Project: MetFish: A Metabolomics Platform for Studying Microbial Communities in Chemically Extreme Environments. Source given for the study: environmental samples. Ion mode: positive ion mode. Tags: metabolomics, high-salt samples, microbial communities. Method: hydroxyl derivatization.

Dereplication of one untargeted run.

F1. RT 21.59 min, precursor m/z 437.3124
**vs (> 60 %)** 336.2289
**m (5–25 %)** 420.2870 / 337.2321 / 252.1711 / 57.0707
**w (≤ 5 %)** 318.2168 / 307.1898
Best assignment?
Tentative composition C23H41N4O4+. Another ion of the same compound would help confirm this.

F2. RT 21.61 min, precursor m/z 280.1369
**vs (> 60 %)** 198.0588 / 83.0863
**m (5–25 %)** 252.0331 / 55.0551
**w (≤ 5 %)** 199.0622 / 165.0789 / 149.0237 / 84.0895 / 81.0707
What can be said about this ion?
Fragments: 198.0588 C9H12NO2S+, 83.0863 C6H11+, 55.0551 C4H7+. Tentative composition C15H22NO2S+.

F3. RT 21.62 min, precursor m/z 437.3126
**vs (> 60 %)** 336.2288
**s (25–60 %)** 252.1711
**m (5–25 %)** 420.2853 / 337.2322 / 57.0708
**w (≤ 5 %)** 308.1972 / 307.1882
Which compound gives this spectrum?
Tentative composition C23H41N4O4+. Another ion of the same compound would help confirm this.

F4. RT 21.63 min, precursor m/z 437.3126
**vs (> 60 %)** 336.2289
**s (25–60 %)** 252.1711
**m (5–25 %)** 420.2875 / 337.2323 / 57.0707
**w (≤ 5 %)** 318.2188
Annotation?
Tentative composition C23H41N4O4+. Another ion of the same compound would help confirm this.

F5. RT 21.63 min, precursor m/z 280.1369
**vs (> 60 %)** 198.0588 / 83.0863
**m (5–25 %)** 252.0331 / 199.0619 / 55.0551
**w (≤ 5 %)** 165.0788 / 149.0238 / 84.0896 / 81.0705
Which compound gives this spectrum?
Tentative composition C15H22NO2S+.
